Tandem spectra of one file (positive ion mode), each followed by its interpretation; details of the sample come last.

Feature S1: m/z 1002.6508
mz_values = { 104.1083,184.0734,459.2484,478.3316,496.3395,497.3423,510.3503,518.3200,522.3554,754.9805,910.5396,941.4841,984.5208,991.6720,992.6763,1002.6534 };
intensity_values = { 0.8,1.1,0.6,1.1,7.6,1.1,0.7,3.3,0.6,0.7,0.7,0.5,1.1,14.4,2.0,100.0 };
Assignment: No annotation. Elutes at 1.6 min.

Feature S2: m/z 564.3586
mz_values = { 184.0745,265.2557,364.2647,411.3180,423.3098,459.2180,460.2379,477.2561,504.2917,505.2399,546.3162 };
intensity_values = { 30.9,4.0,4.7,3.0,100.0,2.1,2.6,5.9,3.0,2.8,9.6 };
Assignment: Unassigned. Elutes at 1.8 min.

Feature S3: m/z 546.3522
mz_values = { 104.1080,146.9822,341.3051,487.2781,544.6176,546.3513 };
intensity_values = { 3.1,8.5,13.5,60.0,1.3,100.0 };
ion = ["C5H14NO+","C2H5NaO4P+","C21H41O3+","C23H45NaO7P+","","precursor"]
Assignment: [M+Na]+ of LPC 18:0, C26H54NO7P; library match, given at the level the spectrum supports. Class: lysophosphatidylcholine. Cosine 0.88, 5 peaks. Elutes at 2.2 min.

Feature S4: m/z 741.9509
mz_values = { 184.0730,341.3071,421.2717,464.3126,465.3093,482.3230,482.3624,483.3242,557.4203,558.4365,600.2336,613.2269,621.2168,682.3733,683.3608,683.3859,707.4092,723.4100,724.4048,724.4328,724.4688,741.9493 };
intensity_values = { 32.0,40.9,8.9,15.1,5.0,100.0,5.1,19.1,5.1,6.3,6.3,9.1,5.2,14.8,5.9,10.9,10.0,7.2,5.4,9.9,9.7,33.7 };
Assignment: Unknown. Elutes at 2.5 min.

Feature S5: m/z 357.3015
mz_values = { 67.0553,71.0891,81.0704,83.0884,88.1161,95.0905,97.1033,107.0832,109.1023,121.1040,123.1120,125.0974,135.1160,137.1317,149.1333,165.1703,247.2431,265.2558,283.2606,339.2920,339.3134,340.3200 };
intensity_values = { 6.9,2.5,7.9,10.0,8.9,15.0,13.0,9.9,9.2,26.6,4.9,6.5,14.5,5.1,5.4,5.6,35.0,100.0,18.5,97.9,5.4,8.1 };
ion = ["","","C6H9+","","","","","","C8H13+","","","","","C10H17+","C11H17+","","C18H31+","","","C21H39O3+","",""]
Assignment: [M+H]+ of MG 18:1, C21H40O4; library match, given at the level the spectrum supports. Double-bond position and branching are not determined. (monoacylglycerol). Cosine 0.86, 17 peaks. Elutes at 2.7 min.

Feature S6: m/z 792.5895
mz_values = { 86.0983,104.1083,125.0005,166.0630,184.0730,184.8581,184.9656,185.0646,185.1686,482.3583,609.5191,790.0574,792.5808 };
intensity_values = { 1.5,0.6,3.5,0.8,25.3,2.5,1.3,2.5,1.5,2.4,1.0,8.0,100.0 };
ion = ["","","C2H6O4P+","","","","","","","C24H53NO6P+","","",""]
Assignment: Lipid: PC O-38:6 (C46H82NO7P, [M+H]+). Only the total of carbons and double bonds is known. Elutes at 6.5 min.

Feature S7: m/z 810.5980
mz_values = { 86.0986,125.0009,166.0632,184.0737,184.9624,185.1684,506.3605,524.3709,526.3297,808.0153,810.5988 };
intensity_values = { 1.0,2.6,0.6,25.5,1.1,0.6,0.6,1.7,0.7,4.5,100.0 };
ion = ["","C2H6O4P+","","","","","","C26H55NO7P+","","","precursor"]
Assignment: phosphatidylcholine; PC 38:4; C46H84NO8P; [M+H]+. Elutes at 6.9 min.

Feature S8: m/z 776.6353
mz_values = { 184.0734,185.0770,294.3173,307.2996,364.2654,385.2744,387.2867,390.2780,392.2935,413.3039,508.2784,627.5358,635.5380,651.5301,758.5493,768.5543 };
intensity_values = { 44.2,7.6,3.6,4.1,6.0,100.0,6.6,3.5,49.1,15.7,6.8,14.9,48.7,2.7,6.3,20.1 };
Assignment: Not annotated. Elutes at 7.0 min.

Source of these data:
Species: Mus musculus
Study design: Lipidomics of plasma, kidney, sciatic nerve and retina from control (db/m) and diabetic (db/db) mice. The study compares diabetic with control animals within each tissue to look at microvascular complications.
Material: kidney
Health: control
Genotype: db/m
Enos background: +/+
Project: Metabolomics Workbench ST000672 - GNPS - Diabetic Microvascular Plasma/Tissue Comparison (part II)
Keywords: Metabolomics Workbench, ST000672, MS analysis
